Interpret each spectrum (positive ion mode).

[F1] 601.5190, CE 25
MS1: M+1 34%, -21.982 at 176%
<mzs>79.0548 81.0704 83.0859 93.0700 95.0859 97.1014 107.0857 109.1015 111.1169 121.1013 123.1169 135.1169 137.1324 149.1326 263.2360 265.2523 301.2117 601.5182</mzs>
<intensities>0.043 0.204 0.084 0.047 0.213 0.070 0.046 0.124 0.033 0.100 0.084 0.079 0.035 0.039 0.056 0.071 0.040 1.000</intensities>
<ann>"C6H7+" "C6H9+" "C6H11+" "C7H9+" "C7H11+" "C7H13+" "C8H11+" "C8H13+" "C8H15+" "C9H13+" "C9H15+" "C10H15+" "C10H17+" "C11H17+" "" "C18H33O+" "" "C39H69O4+ (precursor)"</ann>
Result: C39H69O4+; most likely C39H70O5 as [M+H-H2O]+. No structure assigned. Class: Glycerolipids. Estimated probability 0.94. Observed at 20.4 min.

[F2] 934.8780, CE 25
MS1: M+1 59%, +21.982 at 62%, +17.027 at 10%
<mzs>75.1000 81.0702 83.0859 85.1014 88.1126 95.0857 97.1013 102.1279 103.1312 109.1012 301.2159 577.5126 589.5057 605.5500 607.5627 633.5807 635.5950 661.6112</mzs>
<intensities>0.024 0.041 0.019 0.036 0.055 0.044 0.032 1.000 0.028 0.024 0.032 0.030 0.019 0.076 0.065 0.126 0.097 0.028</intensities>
<ann>"" "C6H9+" "" "" "" "C7H11+" "" "" "" "" "" "" "" "C39H73O4+" "" "C41H77O4+" "" ""</ann>
Result: Composition C59H116NO6+; not identified further. Estimated probability 0.98. Observed at 20.4 min.

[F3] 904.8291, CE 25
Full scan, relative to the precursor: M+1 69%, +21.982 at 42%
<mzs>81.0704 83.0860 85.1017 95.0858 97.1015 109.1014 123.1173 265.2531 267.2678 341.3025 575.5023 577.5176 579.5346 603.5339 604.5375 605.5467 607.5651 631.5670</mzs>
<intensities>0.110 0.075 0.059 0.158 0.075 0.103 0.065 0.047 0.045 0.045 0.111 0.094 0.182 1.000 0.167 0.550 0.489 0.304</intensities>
<ann>"C6H9+" "C6H11+" "C6H13+" "C7H11+" "C7H13+" "C8H13+" "C9H15+" "C18H33O+" "C18H35O+" "" "C37H67O4+" "C37H69O4+" "C37H71O4+" "C39H71O4+" "" "" "C39H75O4+" "C41H75O4+"</ann>
Result: [M+NH4]+ of TG 54:2, C57H106O6 (rule-based lipid annotation). Sum composition; the individual chains are not resolved. Observed at 20.4 min.

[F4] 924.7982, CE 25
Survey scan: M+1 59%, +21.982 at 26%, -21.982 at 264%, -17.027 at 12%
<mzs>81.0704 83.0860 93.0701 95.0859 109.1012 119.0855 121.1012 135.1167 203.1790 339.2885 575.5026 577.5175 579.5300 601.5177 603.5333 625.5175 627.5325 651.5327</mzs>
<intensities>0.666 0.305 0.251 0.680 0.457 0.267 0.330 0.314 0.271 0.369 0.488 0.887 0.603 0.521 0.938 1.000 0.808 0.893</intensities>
<ann>"C6H9+" "C6H11+" "C7H9+" "C7H11+" "C8H13+" "C9H11+" "C9H13+" "C10H15+" "C15H23+" "C21H39O3+" "C37H67O4+" "C37H69O4+" "" "C39H69O4+" "C39H71O4+" "C41H69O4+" "" ""</ann>
Result: [M+NH4]+ of TG 56:6, C59H102O6 (rule-based lipid annotation). Observed at 20.4 min.

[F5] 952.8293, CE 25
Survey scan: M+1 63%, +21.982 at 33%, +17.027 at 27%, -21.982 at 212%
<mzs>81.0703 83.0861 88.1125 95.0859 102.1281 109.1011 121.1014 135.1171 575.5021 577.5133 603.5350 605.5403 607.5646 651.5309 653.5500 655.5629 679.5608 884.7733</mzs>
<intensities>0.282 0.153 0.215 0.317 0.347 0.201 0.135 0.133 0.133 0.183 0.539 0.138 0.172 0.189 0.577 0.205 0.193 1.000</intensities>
<ann>"C6H9+" "C6H11+" "" "C7H11+" "" "C8H13+" "C9H13+" "C10H15+" "C37H67O4+" "" "C39H71O4+" "" "C39H75O4+" "" "C43H73O4+" "" "" "C56H102NO6+ (loss of C5H8)"</ann>
Result: Composition C61H110NO6+; not identified further. Class: Glycerolipids. Estimated probability 0.92. Observed at 20.4 min.

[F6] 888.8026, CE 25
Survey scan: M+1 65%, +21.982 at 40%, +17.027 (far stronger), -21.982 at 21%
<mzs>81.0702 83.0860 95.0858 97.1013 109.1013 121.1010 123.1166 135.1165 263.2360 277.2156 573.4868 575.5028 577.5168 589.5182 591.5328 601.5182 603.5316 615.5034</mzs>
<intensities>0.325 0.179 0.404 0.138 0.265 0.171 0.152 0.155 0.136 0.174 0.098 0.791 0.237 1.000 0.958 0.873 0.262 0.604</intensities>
<ann>"C6H9+" "C6H11+" "C7H11+" "C7H13+" "C8H13+" "C9H13+" "C9H15+" "C10H15+" "" "C18H29O2+" "C37H65O4+" "C37H67O4+" "" "C38H69O4+" "" "C39H69O4+" "" ""</ann>
Result: triacylglycerol; TG 53:3; C56H102O6; [M+NH4]+. Observed at 20.4 min.

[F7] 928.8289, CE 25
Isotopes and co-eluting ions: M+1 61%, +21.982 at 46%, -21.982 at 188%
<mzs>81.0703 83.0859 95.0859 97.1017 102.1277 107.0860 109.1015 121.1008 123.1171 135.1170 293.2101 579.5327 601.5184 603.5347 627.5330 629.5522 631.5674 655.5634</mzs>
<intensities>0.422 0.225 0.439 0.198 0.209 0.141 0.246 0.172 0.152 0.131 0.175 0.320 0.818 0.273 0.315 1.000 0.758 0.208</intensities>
<ann>"C6H9+" "C6H11+" "C7H11+" "C7H13+" "" "C8H11+" "C8H13+" "C9H13+" "C9H15+" "C10H15+" "" "" "C39H69O4+" "C39H71O4+" "" "C41H73O4+" "C41H75O4+" ""</ann>
Result: Composition C59H110NO6+; not identified further. Class: Glycerolipids. Estimated probability 0.99. Observed at 20.4 min.

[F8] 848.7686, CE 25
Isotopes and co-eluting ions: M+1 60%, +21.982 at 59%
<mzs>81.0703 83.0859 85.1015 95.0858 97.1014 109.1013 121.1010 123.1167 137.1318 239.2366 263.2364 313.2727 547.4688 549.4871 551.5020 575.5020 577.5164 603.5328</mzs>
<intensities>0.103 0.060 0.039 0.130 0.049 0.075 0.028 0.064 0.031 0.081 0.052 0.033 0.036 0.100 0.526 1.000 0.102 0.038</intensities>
<ann>"C6H9+" "C6H11+" "" "C7H11+" "C7H13+" "C8H13+" "" "C9H15+" "" "C16H31O+" "C18H31O+" "" "" "C35H65O4+" "C35H67O4+" "C37H67O4+" "" ""</ann>
Result: Level 3: TG 50:2 | C53H98O6 | [M+NH4]+. Observed at 20.4 min.

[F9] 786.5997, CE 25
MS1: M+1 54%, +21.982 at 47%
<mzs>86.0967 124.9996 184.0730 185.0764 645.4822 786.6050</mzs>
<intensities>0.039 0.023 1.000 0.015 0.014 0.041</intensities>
<ann>"" "" "C5H15NO4P+" "" "" "C44H85NO8P+ (precursor)"</ann>
Result: Fragments are those of a phosphatidylcholine. Mass fits PC 36:2, C44H84NO8P, as [M+H]+. Observed at 20.5 min.

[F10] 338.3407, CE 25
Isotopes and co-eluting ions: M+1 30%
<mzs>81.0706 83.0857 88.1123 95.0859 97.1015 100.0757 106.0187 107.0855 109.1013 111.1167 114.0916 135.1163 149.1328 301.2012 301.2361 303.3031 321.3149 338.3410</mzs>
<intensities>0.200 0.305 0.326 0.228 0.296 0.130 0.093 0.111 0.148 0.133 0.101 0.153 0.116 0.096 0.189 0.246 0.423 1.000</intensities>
<ann>"C6H9+" "C6H11+" "C5H14N+" "C7H11+" "C7H13+" "C5H10NO+" "" "C8H11+" "C8H13+" "C8H15+" "C6H12NO+" "C10H15+" "C11H17+ (loss of C11H27NO)" "" "" "" "C22H41O+ (loss of NH3)" "C22H44NO+ (precursor)"</ann>
Result: C22H44NO+; most likely C22H43NO as [M+H]+. No structure assigned. Class: Fatty Acyls. Estimated probability 0.93. Observed at 20.5 min.

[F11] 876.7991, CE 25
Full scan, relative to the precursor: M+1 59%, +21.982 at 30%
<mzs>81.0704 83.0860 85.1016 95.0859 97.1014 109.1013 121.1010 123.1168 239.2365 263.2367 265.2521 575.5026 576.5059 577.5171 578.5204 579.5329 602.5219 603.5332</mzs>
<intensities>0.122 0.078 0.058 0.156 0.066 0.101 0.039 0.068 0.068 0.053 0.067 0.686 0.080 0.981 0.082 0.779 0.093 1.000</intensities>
<ann>"C6H9+" "C6H11+" "C6H13+" "C7H11+" "C7H13+" "C8H13+" "" "C9H15+" "C16H31O+" "C18H31O+" "C18H33O+" "C37H67O4+" "" "" "" "" "" "C39H71O4+"</ann>
Result: Level 3: TG 52:2 | C55H102O6 | [M+NH4]+. Observed at 20.5 min.

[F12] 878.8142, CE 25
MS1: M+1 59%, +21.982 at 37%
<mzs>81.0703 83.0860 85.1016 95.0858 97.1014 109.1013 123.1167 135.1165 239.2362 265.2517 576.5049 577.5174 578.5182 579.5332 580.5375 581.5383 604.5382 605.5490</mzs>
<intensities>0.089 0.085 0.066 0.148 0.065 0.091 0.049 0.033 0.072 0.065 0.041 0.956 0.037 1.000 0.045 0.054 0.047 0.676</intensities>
<ann>"C6H9+" "C6H11+" "C6H13+" "C7H11+" "C7H13+" "C8H13+" "C9H15+" "" "" "" "" "" "" "C37H71O4+" "" "" "" "C39H73O4+"</ann>
Result: Level 3: TG 52:1 | C55H104O6 | [M+NH4]+. Only the total of carbons and double bonds is known. Observed at 20.5 min.

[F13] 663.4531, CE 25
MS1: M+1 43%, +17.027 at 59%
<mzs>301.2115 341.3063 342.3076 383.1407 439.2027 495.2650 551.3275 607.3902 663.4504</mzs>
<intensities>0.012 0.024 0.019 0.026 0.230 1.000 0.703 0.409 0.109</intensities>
<ann>"" "" "" "C22H24O4P+" "C26H32O4P+" "C30H40O4P+ (loss of C12H24)" "C34H48O4P+ (loss of C8H16)" "C38H56O4P+ (loss of C4H8)" "C42H64O4P+ (precursor)"</ann>
Result: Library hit: Tris(2,4-di-tert-butylphenyl)phosphate; C42H63O4P; [M+H]+; CC(C)(C)c1cc(C(C)(C)C)ccc1OP(=O)(Oc1ccc(C(C)(C)C)cc1C(C)(C)C)Oc1ccc(C(C)(C)C)cc1C(C)(C)C. Compound class: Organic phosphoric acids and derivatives. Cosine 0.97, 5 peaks. Observed at 20.5 min.

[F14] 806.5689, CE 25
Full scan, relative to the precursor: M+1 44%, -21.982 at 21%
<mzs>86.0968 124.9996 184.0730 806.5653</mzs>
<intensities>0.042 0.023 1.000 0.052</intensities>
<ann>"C5H12N+" "" "C5H15NO4P+" "C46H81NO8P+ (precursor)"</ann>
Result: Lipid PC 38:6 (C46H80NO8P, [M+H]+); chains and positions are not fixed. Estimated probability 0.97. Observed at 20.5 min.

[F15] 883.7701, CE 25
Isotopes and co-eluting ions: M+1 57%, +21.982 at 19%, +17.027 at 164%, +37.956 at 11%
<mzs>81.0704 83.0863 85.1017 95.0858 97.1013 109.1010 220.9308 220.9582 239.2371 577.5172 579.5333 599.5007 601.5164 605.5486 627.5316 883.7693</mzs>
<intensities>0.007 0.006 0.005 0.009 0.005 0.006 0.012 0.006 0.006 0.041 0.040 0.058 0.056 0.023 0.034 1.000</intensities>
<ann>"C6H9+" "C6H11+" "C6H13+" "C7H11+" "C7H13+" "C8H13+" "" "" "C16H31O+" "C35H70NaO4+" "" "C37H68NaO4+" "C37H70NaO4+" "C37H74NaO4+" "C39H72NaO4+" "C55H104NaO6+ (precursor)"</ann>
Result: C55H104NaO6+; most likely C55H104O6 as [M+Na]+. No structure assigned. Class: Glycerolipids. Estimated probability 0.98. Observed at 20.5 min.

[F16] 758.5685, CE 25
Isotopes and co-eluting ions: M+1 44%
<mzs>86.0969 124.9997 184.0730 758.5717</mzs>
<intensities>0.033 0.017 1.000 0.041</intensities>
<ann>"" "" "C5H15NO4P+" "C42H81NO8P+ (precursor)"</ann>
Result: Lipid PC 34:2 (C42H80NO8P, [M+H]+); chains and positions are not fixed. Estimated probability 0.99. Observed at 20.5 min.

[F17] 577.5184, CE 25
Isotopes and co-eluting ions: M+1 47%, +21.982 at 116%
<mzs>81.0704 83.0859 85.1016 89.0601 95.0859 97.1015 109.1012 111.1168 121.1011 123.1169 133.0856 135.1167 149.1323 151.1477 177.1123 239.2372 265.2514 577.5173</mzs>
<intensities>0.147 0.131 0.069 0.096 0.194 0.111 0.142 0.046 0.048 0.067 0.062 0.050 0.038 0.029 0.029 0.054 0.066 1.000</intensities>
<ann>"C6H9+" "C6H11+" "C6H13+" "" "C7H11+" "C7H13+" "C8H13+" "C8H15+" "C9H13+" "C9H15+" "" "C10H15+" "C11H17+" "C11H19+" "" "C16H31O+" "" "C37H69O4+ (precursor)"</ann>
Result: Composition C37H69O4+; not identified further. Class: Glycerolipids. Estimated probability 1.00. Observed at 20.5 min.

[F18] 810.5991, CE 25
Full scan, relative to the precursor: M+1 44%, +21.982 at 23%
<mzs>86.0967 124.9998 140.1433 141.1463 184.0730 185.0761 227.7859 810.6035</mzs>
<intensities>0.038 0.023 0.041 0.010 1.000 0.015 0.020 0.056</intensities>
<ann>"" "" "C9H18N+" "" "C5H15NO4P+" "" "" "C46H85NO8P+ (precursor)"</ann>
Result: Fragments are those of a phosphatidylcholine. Mass fits PC 38:4, C46H84NO8P, as [M+H]+. Observed at 20.5 min.

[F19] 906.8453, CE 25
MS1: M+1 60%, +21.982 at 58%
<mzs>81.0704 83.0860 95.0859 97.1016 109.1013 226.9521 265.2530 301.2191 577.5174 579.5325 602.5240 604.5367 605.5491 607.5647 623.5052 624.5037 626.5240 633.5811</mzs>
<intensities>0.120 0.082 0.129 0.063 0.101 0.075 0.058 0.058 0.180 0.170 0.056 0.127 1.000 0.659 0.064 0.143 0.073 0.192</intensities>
<ann>"C6H9+" "C6H11+" "C7H11+" "C7H13+" "C8H13+" "" "C18H33O+" "" "" "" "" "" "C39H73O4+" "C39H75O4+" "" "" "" "C41H77O4+"</ann>
Result: triacylglycerol; TG 54:1; C57H108O6; [M+NH4]+. Observed at 20.5 min.

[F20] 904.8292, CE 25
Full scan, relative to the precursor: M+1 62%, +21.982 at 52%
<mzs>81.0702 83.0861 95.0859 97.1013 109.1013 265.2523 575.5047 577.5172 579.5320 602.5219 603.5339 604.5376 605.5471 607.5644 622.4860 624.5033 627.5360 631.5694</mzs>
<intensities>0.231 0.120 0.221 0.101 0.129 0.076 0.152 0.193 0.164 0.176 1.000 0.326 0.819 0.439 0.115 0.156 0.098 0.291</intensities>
<ann>"C6H9+" "C6H11+" "C7H11+" "C7H13+" "C8H13+" "C18H33O+" "C37H67O4+" "" "" "" "C39H71O4+" "" "" "C39H75O4+" "" "" "" "C41H75O4+"</ann>
Result: Lipid: TG 54:2 (C57H106O6, [M+NH4]+). Observed at 20.5 min.

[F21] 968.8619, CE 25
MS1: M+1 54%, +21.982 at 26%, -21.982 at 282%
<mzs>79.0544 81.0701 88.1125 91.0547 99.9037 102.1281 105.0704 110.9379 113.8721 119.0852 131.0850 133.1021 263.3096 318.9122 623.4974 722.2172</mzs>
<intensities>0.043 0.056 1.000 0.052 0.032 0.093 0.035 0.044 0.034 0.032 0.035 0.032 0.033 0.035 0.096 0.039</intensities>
<ann>"C6H7+" "C6H9+" "" "C7H7+" "" "" "" "" "" "" "" "" "" "" "" ""</ann>
Result: Composition C62H114NO6+; not identified further. Class: Glycerolipids. Estimated probability 0.96. Observed at 20.5 min.

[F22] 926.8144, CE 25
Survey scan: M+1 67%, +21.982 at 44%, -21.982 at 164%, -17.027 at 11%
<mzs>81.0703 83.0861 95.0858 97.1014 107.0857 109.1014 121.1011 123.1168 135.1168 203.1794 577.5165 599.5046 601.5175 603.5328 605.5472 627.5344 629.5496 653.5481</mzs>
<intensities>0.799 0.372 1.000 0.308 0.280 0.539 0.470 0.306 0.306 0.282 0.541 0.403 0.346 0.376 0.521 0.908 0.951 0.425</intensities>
<ann>"C6H9+" "C6H11+" "C7H11+" "C7H13+" "C8H11+" "C8H13+" "C9H13+" "C9H15+" "C10H15+" "C15H23+" "" "C39H67O4+" "C39H69O4+" "" "" "C41H71O4+" "C41H73O4+" ""</ann>
Result: Lipid: TG 56:5 (C59H104O6, [M+NH4]+). Observed at 20.6 min.

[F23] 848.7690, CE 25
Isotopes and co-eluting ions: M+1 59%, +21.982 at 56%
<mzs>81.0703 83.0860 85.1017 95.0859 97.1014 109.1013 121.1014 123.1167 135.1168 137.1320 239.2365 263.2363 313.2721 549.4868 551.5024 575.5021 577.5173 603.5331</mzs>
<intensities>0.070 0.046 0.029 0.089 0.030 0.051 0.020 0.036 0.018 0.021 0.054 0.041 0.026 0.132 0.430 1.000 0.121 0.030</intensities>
<ann>"C6H9+" "C6H11+" "" "C7H11+" "" "C8H13+" "" "" "" "" "C16H31O+" "C18H31O+" "" "C35H65O4+" "C35H67O4+" "C37H67O4+" "" ""</ann>
Result: Lipid: TG 50:2 (C53H98O6, [M+NH4]+). Observed at 20.6 min.

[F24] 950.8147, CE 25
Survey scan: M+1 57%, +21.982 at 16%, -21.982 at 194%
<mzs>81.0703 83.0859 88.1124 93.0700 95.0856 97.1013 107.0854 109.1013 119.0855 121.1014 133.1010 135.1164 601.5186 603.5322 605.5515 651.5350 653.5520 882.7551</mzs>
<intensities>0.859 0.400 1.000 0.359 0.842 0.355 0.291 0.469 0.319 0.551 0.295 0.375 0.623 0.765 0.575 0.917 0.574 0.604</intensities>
<ann>"C6H9+" "C6H11+" "" "C7H9+" "C7H11+" "C7H13+" "C8H11+" "C8H13+" "C9H11+" "C9H13+" "C10H13+" "C10H15+" "C39H69O4+" "" "C39H73O4+" "C43H71O4+" "C43H73O4+" "C56H100NO6+ (loss of C5H8)"</ann>
Result: Composition C61H108NO6+; not identified further. Class: Glycerolipids. Estimated probability 0.98. Observed at 20.6 min.

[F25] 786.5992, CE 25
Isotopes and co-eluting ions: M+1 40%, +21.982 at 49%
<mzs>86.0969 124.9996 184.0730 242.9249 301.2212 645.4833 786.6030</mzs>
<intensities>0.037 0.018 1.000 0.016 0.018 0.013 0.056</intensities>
<ann>"" "" "C5H15NO4P+" "" "" "" "C44H85NO8P+ (precursor)"</ann>
Result: [M+H]+ of PC 36:2, C44H84NO8P (rule-based lipid annotation). Observed at 20.6 min.

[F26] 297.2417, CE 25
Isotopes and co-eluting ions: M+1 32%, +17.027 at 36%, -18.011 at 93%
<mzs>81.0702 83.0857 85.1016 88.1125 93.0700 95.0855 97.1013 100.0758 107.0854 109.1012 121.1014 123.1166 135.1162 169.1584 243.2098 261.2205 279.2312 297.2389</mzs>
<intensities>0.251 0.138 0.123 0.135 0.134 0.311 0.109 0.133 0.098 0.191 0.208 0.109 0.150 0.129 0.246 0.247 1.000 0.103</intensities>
<ann>"C6H9+" "C6H11+" "C6H13+" "" "C7H9+" "C7H11+" "C7H13+" "" "C8H11+ (loss of C10H22O3)" "C8H13+ (loss of C10H20O3)" "C9H13+ (loss of C9H20O3)" "C9H15+ (loss of C9H18O3)" "C10H15+ (loss of C8H18O3)" "C11H21O+ (loss of C7H12O2)" "" "" "C18H31O2+ (loss of H2O)" ""</ann>
Result: Composition C18H33O3+; not identified further. Estimated probability 1.00. Observed at 20.6 min.

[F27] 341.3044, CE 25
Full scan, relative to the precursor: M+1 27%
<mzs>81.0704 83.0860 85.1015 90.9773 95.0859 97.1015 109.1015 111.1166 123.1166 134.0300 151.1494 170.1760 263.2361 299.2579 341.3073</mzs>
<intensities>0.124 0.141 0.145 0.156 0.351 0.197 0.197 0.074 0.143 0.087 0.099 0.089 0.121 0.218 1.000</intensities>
<ann>"C6H9+" "C6H11+" "C6H13+" "" "C7H11+" "C7H13+" "C8H13+" "C8H15+" "C9H15+" "" "C11H19+ (loss of C10H22O3)" "" "" "C18H35O3+ (loss of C3H6)" "C21H41O3+ (precursor)"</ann>
Result: Composition C21H41O3+; not identified further. Possibly formed in the source. Estimated probability 1.00. Observed at 20.6 min.

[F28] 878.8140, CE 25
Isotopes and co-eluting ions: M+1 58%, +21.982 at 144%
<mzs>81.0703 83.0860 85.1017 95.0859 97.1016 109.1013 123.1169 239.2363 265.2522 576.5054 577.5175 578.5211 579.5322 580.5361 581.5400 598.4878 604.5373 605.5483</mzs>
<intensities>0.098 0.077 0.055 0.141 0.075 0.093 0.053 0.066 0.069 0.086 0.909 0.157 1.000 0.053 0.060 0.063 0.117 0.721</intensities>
<ann>"C6H9+" "C6H11+" "C6H13+" "C7H11+" "C7H13+" "C8H13+" "C9H15+" "" "C18H33O+" "" "" "" "" "" "" "" "" ""</ann>
Result: triacylglycerol; TG 52:1; C55H104O6; [M+NH4]+. Observed at 20.6 min.

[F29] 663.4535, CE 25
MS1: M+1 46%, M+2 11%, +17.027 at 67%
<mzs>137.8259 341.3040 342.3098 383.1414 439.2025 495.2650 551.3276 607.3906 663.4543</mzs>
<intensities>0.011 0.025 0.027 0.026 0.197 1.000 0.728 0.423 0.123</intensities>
<ann>"" "" "" "C22H24O4P+" "C26H32O4P+" "C30H40O4P+ (loss of C12H24)" "C34H48O4P+ (loss of C8H16)" "C38H56O4P+ (loss of C4H8)" "C42H64O4P+ (precursor)"</ann>
Result: Neutral formula C42H63O4P ([M+H]+); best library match Tris(2,4-di-tert-butylphenyl)phosphate, SMILES CC(C)(C)c1ccc(OP(=O)(Oc2ccc(C(C)(C)C)cc2C(C)(C)C)Oc2ccc(C(C)(C)C)cc2C(C)(C)C)c(C(C)(C)C)c1. Class: Organic phosphoric acids and derivatives. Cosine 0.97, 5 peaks. Observed at 20.6 min.

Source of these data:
Sample origin: Mus musculus
MS platform: Thermo Q Exactive Plus Orbitrap
Material: liver
Genotype: wild type
Method: positive mode, reversed phase C18
Treatment: 24 h fasting, no NAC
Sample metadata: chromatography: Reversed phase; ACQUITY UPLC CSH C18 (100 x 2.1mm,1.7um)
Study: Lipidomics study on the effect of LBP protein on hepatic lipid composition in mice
